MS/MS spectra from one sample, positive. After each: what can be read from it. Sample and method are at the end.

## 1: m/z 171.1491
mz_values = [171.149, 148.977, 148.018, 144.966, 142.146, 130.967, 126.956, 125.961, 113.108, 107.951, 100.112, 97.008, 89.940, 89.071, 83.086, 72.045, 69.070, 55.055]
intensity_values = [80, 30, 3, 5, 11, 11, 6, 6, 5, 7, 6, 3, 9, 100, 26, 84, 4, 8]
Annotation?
Ion C9H19N2O+, likely [M+H]+ of C9H18N2O; structure open. (p = 0.91). tR 7.7 min.
Peak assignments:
  171.149 C9H19N2O+ precursor
  113.108 C6H13N2+ (C3H6O lost)
  100.112 C6H14N+ (C3H5NO lost)
  89.071 C3H9N2O+ (C6H10 lost)
  83.086 C6H11+ (C3H8N2O lost)
  72.045 C3H6NO+ (C6H13N lost)
  69.070 C5H9+ (C4H10N2O lost)
  55.055 C4H7+ (C5H12N2O lost)
Structure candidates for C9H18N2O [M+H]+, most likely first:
  3-Cyclohexyl-1,1-dimethylurea, CN(C)C(=O)NC1CCCCC1: 37%
  other: 63%

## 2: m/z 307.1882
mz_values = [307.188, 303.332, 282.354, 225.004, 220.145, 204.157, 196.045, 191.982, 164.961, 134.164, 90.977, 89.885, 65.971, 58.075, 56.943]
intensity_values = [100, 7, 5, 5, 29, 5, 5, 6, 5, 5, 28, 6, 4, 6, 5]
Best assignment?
No annotation. tR 8.0 min.

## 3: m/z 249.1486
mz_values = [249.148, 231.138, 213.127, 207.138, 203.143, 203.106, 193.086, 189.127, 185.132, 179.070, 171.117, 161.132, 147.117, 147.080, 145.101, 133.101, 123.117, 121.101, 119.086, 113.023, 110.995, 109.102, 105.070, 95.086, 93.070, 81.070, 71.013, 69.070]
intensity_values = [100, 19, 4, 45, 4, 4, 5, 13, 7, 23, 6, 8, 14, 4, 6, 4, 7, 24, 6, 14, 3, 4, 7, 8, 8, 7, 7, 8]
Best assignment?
The ion is C15H21O3+. (p = 1.00). tR 8.2 min.
Peak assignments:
  249.148 C15H21O3+ precursor
  231.138 C15H19O2+ (H2O lost)
  213.127 C15H17O+ (2 H2O lost)
  207.138 C13H19O2+ (C2H2O lost)
  203.143 C14H19O+ (CH2O2 lost)
  203.106 C13H15O2+ (C2H6O lost)
  193.086 C11H13O3+ (C4H8 lost)
  189.127 C13H17O+ (C2H4O2 lost)
  185.132 C14H17+ (CH2O2 + H2O lost)
  179.070 C10H11O3+ (C5H10 lost)
  171.117 C13H15+ (C2H6O3 lost)
  161.132 C12H17+ (C3H4O3 lost)
  147.117 C11H15+ (C4H6O3 lost)
  147.080 C10H11O+ (C5H10O2 lost)
  145.101 C11H13+ (C4H8O3 lost)
  133.101 C10H13+ (C5H8O3 lost)
  123.117 C9H15+ (C6H6O3 lost)
  121.101 C9H13+ (C6H8O3 lost)
  119.086 C9H11+ (C6H10O3 lost)
  113.023 C5H5O3+ (C10H16 lost)
  109.102 C8H13+ (C7H8O3 lost)
  105.070 C8H9+ (C7H12O3 lost)
  95.086 C7H11+ (C8H10O3 lost)
  93.070 C7H9+ (C8H12O3 lost)
  81.070 C6H9+ (C9H12O3 lost)
  71.013 C3H3O2+ (C12H18O lost)
  69.070 C5H9+ (C10H12O3 lost)

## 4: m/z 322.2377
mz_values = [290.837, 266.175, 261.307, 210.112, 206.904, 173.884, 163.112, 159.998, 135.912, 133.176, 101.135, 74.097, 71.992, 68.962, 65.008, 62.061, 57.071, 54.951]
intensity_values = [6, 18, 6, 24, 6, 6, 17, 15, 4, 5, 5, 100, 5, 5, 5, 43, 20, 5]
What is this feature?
Ion C19H32NO3+, likely [M+H]+ of C19H31NO3; structure open. (p = 0.90). tR 8.3 min.
Peak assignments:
  266.175 C15H24NO3+ (C4H8 lost)
  210.112 C11H16NO3+ (C8H16 lost)
  163.112 C11H15O+ (C8H17NO2 lost)
  74.097 C4H12N+
  62.061 C2H8NO+
  57.071 C4H9+
Structure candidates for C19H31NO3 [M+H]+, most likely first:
  CC(C)(C)c1cc(CCC(=O)NCCO)cc(C(C)(C)C)c1O: 38%
  CC(C)(C)c1cc(CCC(=O)OCCN)cc(C(C)(C)C)c1O (in silico): 8%
  other: 54%

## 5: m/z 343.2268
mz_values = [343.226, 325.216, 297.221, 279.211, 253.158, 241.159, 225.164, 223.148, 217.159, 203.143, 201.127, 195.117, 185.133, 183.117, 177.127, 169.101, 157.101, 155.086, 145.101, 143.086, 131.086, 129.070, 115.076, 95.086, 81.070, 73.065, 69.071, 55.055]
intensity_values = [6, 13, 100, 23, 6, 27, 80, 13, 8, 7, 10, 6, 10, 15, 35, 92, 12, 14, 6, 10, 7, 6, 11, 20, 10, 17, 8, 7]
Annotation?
The ion is C22H31O3+. (p = 1.00). tR 8.4 min.
Peak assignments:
  343.226 C22H31O3+ precursor
  325.216 C22H29O2+ (H2O lost)
  297.221 C21H29O+ (CH2O2 lost)
  279.211 C21H27+ (CH2O2 + H2O lost)
  253.158 C18H21O+ (C4H10O2 lost)
  241.159 C17H21O+ (C5H10O2 lost)
  225.164 C17H21+ (C5H10O3 lost)
  223.148 C17H19+ (C5H12O3 lost)
  217.159 C15H21O+ (C7H10O2 lost)
  203.143 C14H19O+ (C8H12O2 lost)
  201.127 C14H17O+ (C8H14O2 lost)
  195.117 C15H15+ (C7H16O3 lost)
  185.133 C14H17+ (C8H14O3 lost)
  183.117 C14H15+ (C8H16O3 lost)
  177.127 C12H17O+ (C10H14O2 lost)
  169.101 C13H13+ (C9H18O3 lost)
  157.101 C12H13+ (C10H18O3 lost)
  155.086 C12H11+ (C10H20O3 lost)
  145.101 C11H13+ (C11H18O3 lost)
  143.086 C11H11+
  131.086 C10H11+
  129.070 C10H9+
  115.076 C6H11O2+
  95.086 C7H11+
  81.070 C6H9+
  73.065 C4H9O+
  69.071 C5H9+
  55.055 C4H7+

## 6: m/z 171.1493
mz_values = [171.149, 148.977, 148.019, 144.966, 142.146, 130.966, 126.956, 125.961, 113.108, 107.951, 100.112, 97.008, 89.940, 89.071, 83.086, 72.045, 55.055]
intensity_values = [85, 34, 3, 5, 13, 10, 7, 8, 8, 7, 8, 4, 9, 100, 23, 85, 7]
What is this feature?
Ion C9H19N2O+, likely [M+H]+ of C9H18N2O; structure open. (p = 0.94). tR 8.7 min.
Peak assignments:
  171.149 C9H19N2O+ precursor
  113.108 C6H13N2+ (C3H6O lost)
  100.112 C6H14N+ (C3H5NO lost)
  89.071 C3H9N2O+ (C6H10 lost)
  83.086 C6H11+ (C3H8N2O lost)
  72.045 C3H6NO+ (C6H13N lost)
  55.055 C4H7+ (C5H12N2O lost)
Structure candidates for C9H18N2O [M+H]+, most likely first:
  3-Cyclohexyl-1,1-dimethylurea, CN(C)C(=O)NC1CCCCC1: 28%
  other: 72%

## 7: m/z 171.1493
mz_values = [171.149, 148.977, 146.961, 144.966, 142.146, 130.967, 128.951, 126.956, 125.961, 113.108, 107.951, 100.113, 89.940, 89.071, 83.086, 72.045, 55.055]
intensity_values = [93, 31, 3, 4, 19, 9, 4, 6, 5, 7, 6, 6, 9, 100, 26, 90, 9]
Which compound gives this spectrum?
Ion C9H19N2O+, likely [M+H]+ of C9H18N2O; structure open. (p = 0.91). tR 9.0 min.
Peak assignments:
  171.149 C9H19N2O+ precursor
  113.108 C6H13N2+ (C3H6O lost)
  100.113 C6H14N+ (C3H5NO lost)
  89.071 C3H9N2O+ (C6H10 lost)
  83.086 C6H11+ (C3H8N2O lost)
  72.045 C3H6NO+ (C6H13N lost)
  55.055 C4H7+ (C5H12N2O lost)
Structure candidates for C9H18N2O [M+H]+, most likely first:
  3-Cyclohexyl-1,1-dimethylurea, CN(C)C(=O)NC1CCCCC1: 37%
  other: 63%

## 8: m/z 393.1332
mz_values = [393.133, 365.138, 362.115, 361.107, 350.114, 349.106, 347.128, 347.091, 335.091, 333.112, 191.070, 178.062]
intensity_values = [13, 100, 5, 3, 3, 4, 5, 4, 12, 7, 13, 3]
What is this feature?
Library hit: Tephrosin; C23H22O7; [M+H-H2O]+; COc1cc2c(cc1OC)C1(O)C(=O)c3ccc4c(c3OC1CO2)C=CC(C)(C)O4. Ambiguous: [IIN-based: Match] (C=C(C)C1Cc2c(ccc3c2OC2COc4cc(OC)c(OC)cc4C2(O)C3=O)O1) fits too. Compound class: Phenylpropanoids and polyketides > Isoflavonoids. tR 9.1 min.
Peak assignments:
  393.133 C23H21O6+ precursor
  365.138 C22H21O5+ (CO lost)
  361.107 C22H17O5+ (CH4O lost)
  349.106 C21H17O5+ (C2H4O lost)
  347.128 C22H19O4+ (CH2O2 lost)
  347.091 C21H15O5+ (C2H6O lost)
  335.091 C20H15O5+ (C3H6O lost)
  333.112 C21H17O4+ (C2H4O2 lost)
  191.070 C11H11O3+

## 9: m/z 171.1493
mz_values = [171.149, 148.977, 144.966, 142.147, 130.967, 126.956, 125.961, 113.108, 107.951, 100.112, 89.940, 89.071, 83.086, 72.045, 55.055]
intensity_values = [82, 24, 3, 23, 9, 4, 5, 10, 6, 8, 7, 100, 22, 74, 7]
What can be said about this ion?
Ion C9H19N2O+, likely [M+H]+ of C9H18N2O; structure open. (p = 0.94). tR 9.1 min.
Peak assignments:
  171.149 C9H19N2O+ precursor
  113.108 C6H13N2+ (C3H6O lost)
  100.112 C6H14N+ (C3H5NO lost)
  89.071 C3H9N2O+ (C6H10 lost)
  83.086 C6H11+ (C3H8N2O lost)
  72.045 C3H6NO+ (C6H13N lost)
  55.055 C4H7+ (C5H12N2O lost)
Structure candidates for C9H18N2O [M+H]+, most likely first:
  3-Cyclohexyl-1,1-dimethylurea, CN(C)C(=O)NC1CCCCC1: 28%
  other: 72%

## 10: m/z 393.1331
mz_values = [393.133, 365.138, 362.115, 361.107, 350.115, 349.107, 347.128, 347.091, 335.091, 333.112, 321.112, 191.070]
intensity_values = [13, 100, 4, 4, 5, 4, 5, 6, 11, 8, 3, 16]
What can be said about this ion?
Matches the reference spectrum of Tephrosin. Formula C23H22O7, ion [M+H-H2O]+, structure COc1cc2c(cc1OC)C1(O)C(=O)c3ccc4c(c3OC1CO2)C=CC(C)(C)O4. Ambiguous: Sarcolobine (COc1cc2c(cc1OC)C1(O)C(=O)c3ccc4c(c3OC1CO2)C1C(O4)C1(C)C) fits too. Belongs to Phenylpropanoids and polyketides > Isoflavonoids. tR 9.2 min.
Peak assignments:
  393.133 C23H21O6+ precursor
  365.138 C22H21O5+ (CO lost)
  361.107 C22H17O5+ (CH4O lost)
  349.107 C21H17O5+ (C2H4O lost)
  347.128 C22H19O4+ (CH2O2 lost)
  347.091 C21H15O5+ (C2H6O lost)
  335.091 C20H15O5+ (C3H6O lost)
  333.112 C21H17O4+ (C2H4O2 lost)
  321.112 C20H17O4+ (C3H4O2 lost)
  191.070 C11H11O3+

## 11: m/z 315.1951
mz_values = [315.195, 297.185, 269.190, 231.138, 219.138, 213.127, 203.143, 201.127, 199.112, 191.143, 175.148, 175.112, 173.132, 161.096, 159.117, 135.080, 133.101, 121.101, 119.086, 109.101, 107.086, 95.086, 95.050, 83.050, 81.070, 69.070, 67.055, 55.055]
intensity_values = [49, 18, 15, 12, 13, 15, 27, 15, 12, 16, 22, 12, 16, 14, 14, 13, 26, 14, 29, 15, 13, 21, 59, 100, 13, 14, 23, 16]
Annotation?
The ion is C20H27O3+. (p = 0.99). tR 9.2 min.
Peak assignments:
  315.195 C20H27O3+ precursor
  297.185 C20H25O2+ (H2O lost)
  269.190 C19H25O+ (CH2O2 lost)
  231.138 C15H19O2+ (C5H8O lost)
  219.138 C14H19O2+ (C6H8O lost)
  213.127 C15H17O+ (C5H10O2 lost)
  203.143 C14H19O+ (C6H8O2 lost)
  201.127 C14H17O+ (C6H10O2 lost)
  199.112 C14H15O+ (C6H12O2 lost)
  191.143 C13H19O+ (C7H8O2 lost)
  175.148 C13H19+ (C7H8O3 lost)
  175.112 C12H15O+ (C8H12O2 lost)
  173.132 C13H17+ (C7H10O3 lost)
  161.096 C11H13O+ (C9H14O2 lost)
  159.117 C12H15+ (C8H12O3 lost)
  135.080 C9H11O+ (C11H16O2 lost)
  133.101 C10H13+ (C10H14O3 lost)
  121.101 C9H13+ (C11H14O3 lost)
  119.086 C9H11+ (C11H16O3 lost)
  109.101 C8H13+
  107.086 C8H11+
  95.086 C7H11+
  95.050 C6H7O+
  83.050 C5H7O+
  81.070 C6H9+
  69.070 C5H9+
  67.055 C5H7+
  55.055 C4H7+

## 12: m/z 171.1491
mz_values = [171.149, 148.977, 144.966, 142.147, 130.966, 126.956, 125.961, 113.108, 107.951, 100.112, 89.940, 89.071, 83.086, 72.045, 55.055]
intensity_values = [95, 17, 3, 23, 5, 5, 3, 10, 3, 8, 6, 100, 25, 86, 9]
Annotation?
Ion C9H19N2O+, likely [M+H]+ of C9H18N2O; structure open. (p = 0.90). tR 9.3 min.
Peak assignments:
  171.149 C9H19N2O+ precursor
  113.108 C6H13N2+ (C3H6O lost)
  100.112 C6H14N+ (C3H5NO lost)
  89.071 C3H9N2O+ (C6H10 lost)
  83.086 C6H11+ (C3H8N2O lost)
  72.045 C3H6NO+ (C6H13N lost)
  55.055 C4H7+ (C5H12N2O lost)
Structure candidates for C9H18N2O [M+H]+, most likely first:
  3-Cyclohexyl-1,1-dimethylurea, CN(C)C(=O)NC1CCCCC1: 36%
  other: 64%

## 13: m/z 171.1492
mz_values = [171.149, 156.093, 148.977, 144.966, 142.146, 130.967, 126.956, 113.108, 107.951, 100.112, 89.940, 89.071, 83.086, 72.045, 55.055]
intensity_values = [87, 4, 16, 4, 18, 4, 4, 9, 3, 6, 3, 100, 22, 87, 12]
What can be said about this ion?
Ion C9H19N2O+, likely [M+H]+ of C9H18N2O; structure open. (p = 0.90). tR 9.4 min.
Peak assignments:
  171.149 C9H19N2O+ precursor
  113.108 C6H13N2+ (C3H6O lost)
  100.112 C6H14N+ (C3H5NO lost)
  89.071 C3H9N2O+ (C6H10 lost)
  83.086 C6H11+ (C3H8N2O lost)
  72.045 C3H6NO+ (C6H13N lost)
  55.055 C4H7+ (C5H12N2O lost)
Structure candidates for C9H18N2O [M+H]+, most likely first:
  3-Cyclohexyl-1,1-dimethylurea, CN(C)C(=O)NC1CCCCC1: 37%
  other: 63%

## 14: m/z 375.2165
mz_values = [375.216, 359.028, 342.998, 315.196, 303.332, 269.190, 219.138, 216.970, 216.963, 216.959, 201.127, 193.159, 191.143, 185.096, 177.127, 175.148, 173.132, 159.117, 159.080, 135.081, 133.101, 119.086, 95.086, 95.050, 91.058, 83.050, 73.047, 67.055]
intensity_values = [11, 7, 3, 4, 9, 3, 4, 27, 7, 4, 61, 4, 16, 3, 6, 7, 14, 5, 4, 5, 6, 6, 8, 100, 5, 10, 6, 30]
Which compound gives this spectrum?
The ion is C22H31O5+. Class: Prenol lipids. (p = 1.00). tR 9.4 min.
Peak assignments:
  375.216 C22H31O5+ precursor
  315.196 C20H27O3+ (C2H4O2 lost)
  201.127 C14H17O+ (C8H14O4 lost)
  193.159 C13H21O+ (C9H10O4 lost)
  191.143 C13H19O+ (C9H12O4 lost)
  177.127 C12H17O+ (C10H14O4 lost)
  175.148 C13H19+
  173.132 C13H17+
  159.117 C12H15+
  135.081 C9H11O+
  133.101 C10H13+
  119.086 C9H11+
  95.086 C7H11+
  95.050 C6H7O+
  83.050 C5H7O+
  67.055 C5H7+

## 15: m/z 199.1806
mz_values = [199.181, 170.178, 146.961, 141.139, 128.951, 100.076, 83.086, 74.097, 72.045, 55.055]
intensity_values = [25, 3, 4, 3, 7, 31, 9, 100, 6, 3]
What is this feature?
Ion C11H23N2O+, likely [M+H]+ of C11H22N2O; structure open. Class: Organic carbonic acids and derivatives. (p = 0.93). tR 9.5 min.
Peak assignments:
  199.181 C11H23N2O+ precursor
  100.076 C5H10NO+ (C6H13N lost)
  83.086 C6H11+ (C5H12N2O lost)
  74.097 C4H12N+ (C7H11NO lost)
  72.045 C3H6NO+ (C8H17N lost)
Structure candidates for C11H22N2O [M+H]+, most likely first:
  3-cyclohexyl-1,1-diethylurea, CCN(CC)C(=O)NC1CCCCC1: 20%
  other: 80%

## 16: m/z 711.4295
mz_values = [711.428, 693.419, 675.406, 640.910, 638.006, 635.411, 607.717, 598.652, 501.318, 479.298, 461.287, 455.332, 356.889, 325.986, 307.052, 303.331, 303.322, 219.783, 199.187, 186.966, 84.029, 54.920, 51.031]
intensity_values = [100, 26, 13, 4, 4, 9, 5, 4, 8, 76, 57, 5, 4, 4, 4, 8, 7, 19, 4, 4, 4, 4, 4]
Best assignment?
Ion C36H64NaO12+, likely [M+Na]+ of C36H64O12; structure open. Class: Fatty Acyls. (p = 0.94). tR 9.5 min.
Peak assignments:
  711.428 C36H64NaO12+ precursor
  693.419 C36H62NaO11+ (H2O lost)
  479.298 C25H44NaO7+
  461.287 C25H42NaO6+
Structure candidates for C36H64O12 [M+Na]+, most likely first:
  COC(C(C)C(=O)O)C(C)C1OC2(CCC(C)(C3CCC(C(C)O)(C4OC(C(O)C(C)CC(C)C(O)CO)CC4C)O3)O2)CC(O)C1C: 9%
  CCC1(C2OC(C(O)C(C)CC(C)C(O)CO)CC2CO)CCC(C2(C)CCC3(CC(O)C(C)C(C(C)C(OC)C(C)C(=O)O)O3)O2)O1: 7%
  other: 84%

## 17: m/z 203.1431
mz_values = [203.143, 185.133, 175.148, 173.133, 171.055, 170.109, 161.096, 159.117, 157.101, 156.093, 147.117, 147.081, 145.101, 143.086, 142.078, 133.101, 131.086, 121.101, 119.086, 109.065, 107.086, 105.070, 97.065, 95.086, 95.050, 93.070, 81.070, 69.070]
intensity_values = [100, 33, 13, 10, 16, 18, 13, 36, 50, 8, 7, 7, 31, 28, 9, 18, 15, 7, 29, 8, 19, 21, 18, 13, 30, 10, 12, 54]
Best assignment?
The ion is C14H19O+. (p = 1.00). tR 9.6 min.
Peak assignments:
  203.143 C14H19O+ precursor
  185.133 C14H17+ (H2O lost)
  175.148 C13H19+ (CO lost)
  173.133 C13H17+ (CH2O lost)
  170.109 C13H14+•
  161.096 C11H13O+ (C3H6 lost)
  159.117 C12H15+ (C2H4O lost)
  157.101 C12H13+ (C2H6O lost)
  156.093 C12H12+•
  147.117 C11H15+ (C3H4O lost)
  147.081 C10H11O+ (C4H8 lost)
  145.101 C11H13+ (C3H6O lost)
  143.086 C11H11+ (C3H8O lost)
  142.078 C11H10+•
  133.101 C10H13+ (C4H6O lost)
  131.086 C10H11+ (C4H8O lost)
  121.101 C9H13+ (C5H6O lost)
  119.086 C9H11+ (C5H8O lost)
  109.065 C7H9O+ (C7H10 lost)
  107.086 C8H11+ (C6H8O lost)
  105.070 C8H9+ (C6H10O lost)
  97.065 C6H9O+ (C8H10 lost)
  95.086 C7H11+ (C7H8O lost)
  95.050 C6H7O+ (C8H12 lost)
  93.070 C7H9+ (C7H10O lost)
  81.070 C6H9+ (C8H10O lost)
  69.070 C5H9+ (C9H10O lost)

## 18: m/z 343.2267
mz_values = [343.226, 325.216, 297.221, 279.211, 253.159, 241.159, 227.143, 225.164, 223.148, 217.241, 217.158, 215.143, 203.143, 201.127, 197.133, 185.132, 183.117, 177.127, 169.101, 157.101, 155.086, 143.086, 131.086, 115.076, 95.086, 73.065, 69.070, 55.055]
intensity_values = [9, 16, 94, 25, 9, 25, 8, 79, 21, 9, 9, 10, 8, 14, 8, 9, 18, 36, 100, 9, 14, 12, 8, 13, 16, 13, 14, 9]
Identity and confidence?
The ion is C22H31O3+. (p = 1.00). tR 9.6 min.
Peak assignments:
  343.226 C22H31O3+ precursor
  325.216 C22H29O2+ (H2O lost)
  297.221 C21H29O+ (CH2O2 lost)
  279.211 C21H27+ (CH2O2 + H2O lost)
  253.159 C18H21O+ (C4H10O2 lost)
  241.159 C17H21O+ (C5H10O2 lost)
  227.143 C16H19O+ (C6H12O2 lost)
  225.164 C17H21+ (C5H10O3 lost)
  223.148 C17H19+ (C5H12O3 lost)
  217.158 C15H21O+ (C7H10O2 lost)
  215.143 C15H19O+ (C7H12O2 lost)
  203.143 C14H19O+ (C8H12O2 lost)
  201.127 C14H17O+ (C8H14O2 lost)
  197.133 C15H17+ (C7H14O3 lost)
  185.132 C14H17+ (C8H14O3 lost)
  183.117 C14H15+ (C8H16O3 lost)
  177.127 C12H17O+ (C10H14O2 lost)
  169.101 C13H13+ (C9H18O3 lost)
  157.101 C12H13+ (C10H18O3 lost)
  155.086 C12H11+ (C10H20O3 lost)
  143.086 C11H11+
  131.086 C10H11+
  115.076 C6H11O2+
  95.086 C7H11+
  73.065 C4H9O+
  69.070 C5H9+
  55.055 C4H7+

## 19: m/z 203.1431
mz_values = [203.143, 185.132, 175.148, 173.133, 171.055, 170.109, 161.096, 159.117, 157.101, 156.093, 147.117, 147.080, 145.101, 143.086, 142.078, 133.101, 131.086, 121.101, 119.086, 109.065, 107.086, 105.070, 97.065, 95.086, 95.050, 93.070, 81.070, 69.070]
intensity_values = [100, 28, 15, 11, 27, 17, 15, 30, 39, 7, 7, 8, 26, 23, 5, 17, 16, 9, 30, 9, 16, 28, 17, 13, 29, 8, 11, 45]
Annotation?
The ion is C14H19O+. (p = 1.00). tR 9.7 min.
Peak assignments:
  203.143 C14H19O+ precursor
  185.132 C14H17+ (H2O lost)
  175.148 C13H19+ (CO lost)
  173.133 C13H17+ (CH2O lost)
  170.109 C13H14+•
  161.096 C11H13O+ (C3H6 lost)
  159.117 C12H15+ (C2H4O lost)
  157.101 C12H13+ (C2H6O lost)
  156.093 C12H12+•
  147.117 C11H15+ (C3H4O lost)
  147.080 C10H11O+ (C4H8 lost)
  145.101 C11H13+ (C3H6O lost)
  143.086 C11H11+ (C3H8O lost)
  142.078 C11H10+•
  133.101 C10H13+ (C4H6O lost)
  131.086 C10H11+ (C4H8O lost)
  121.101 C9H13+ (C5H6O lost)
  119.086 C9H11+ (C5H8O lost)
  109.065 C7H9O+ (C7H10 lost)
  107.086 C8H11+ (C6H8O lost)
  105.070 C8H9+ (C6H10O lost)
  97.065 C6H9O+ (C8H10 lost)
  95.086 C7H11+ (C7H8O lost)
  95.050 C6H7O+ (C8H12 lost)
  93.070 C7H9+ (C7H10O lost)
  81.070 C6H9+ (C8H10O lost)
  69.070 C5H9+ (C9H10O lost)

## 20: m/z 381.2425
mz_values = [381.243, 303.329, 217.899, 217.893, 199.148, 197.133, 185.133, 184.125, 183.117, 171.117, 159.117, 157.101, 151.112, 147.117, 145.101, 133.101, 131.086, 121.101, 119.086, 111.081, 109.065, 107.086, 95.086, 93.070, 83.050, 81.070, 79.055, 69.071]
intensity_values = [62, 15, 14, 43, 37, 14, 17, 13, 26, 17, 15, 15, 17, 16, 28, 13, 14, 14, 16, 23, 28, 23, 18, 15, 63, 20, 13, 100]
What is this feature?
The ion is C25H33O3+. (p = 1.00). tR 9.7 min.
Peak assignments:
  381.243 C25H33O3+ precursor
  199.148 C15H19+ (C10H14O3 lost)
  197.133 C15H17+ (C10H16O3 lost)
  185.133 C14H17+ (C11H16O3 lost)
  184.125 C14H16+•
  183.117 C14H15+ (C11H18O3 lost)
  171.117 C13H15+
  159.117 C12H15+
  157.101 C12H13+
  151.112 C10H15O+
  147.117 C11H15+
  145.101 C11H13+
  133.101 C10H13+
  131.086 C10H11+
  121.101 C9H13+
  119.086 C9H11+
  111.081 C7H11O+
  109.065 C7H9O+
  107.086 C8H11+
  95.086 C7H11+
  93.070 C7H9+
  83.050 C5H7O+
  81.070 C6H9+
  79.055 C6H7+
  69.071 C5H9+

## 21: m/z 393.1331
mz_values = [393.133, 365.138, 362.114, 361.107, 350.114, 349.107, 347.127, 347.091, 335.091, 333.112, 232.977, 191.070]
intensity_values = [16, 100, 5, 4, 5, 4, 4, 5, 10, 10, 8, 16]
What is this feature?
The ion is C23H21O6+. Class: Isoflavonoids. (p = 1.00). tR 9.8 min.
Peak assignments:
  393.133 C23H21O6+ precursor
  365.138 C22H21O5+ (CO lost)
  361.107 C22H17O5+ (CH4O lost)
  347.127 C22H19O4+ (CH2O2 lost)
  347.091 C21H15O5+ (C2H6O lost)
  335.091 C20H15O5+ (C3H6O lost)
  333.112 C21H17O4+ (C2H4O2 lost)
  191.070 C11H11O3+

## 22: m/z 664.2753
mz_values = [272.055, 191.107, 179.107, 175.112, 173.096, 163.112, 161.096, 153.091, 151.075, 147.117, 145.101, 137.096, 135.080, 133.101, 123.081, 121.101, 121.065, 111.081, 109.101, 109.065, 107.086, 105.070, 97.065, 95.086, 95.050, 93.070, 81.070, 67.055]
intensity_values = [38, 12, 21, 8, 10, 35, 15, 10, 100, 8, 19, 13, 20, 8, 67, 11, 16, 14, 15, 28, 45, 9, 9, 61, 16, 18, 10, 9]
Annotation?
The ion is C36H42NO11+. (p = 0.93). tR 9.9 min.
Peak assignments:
  272.055 C14H10NO5+
  191.107 C12H15O2+
  179.107 C11H15O2+
  175.112 C12H15O+
  173.096 C12H13O+
  163.112 C11H15O+
  161.096 C11H13O+
  153.091 C9H13O2+
  151.075 C9H11O2+
  147.117 C11H15+
  145.101 C11H13+
  137.096 C9H13O+
  135.080 C9H11O+
  133.101 C10H13+
  123.081 C8H11O+
  121.101 C9H13+
  121.065 C8H9O+
  111.081 C7H11O+
  109.101 C8H13+
  109.065 C7H9O+
  107.086 C8H11+
  105.070 C8H9+
  97.065 C6H9O+
  95.086 C7H11+
  95.050 C6H7O+
  93.070 C7H9+
  81.070 C6H9+
  67.055 C5H7+

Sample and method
Mass spectrometer: Q Exactive HF
Preparation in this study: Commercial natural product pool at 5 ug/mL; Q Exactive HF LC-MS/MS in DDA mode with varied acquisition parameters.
Sample: method: DDA, MS2 resolution 60K; material: commercial natural products pool; dose: 5 ug/mL
Study: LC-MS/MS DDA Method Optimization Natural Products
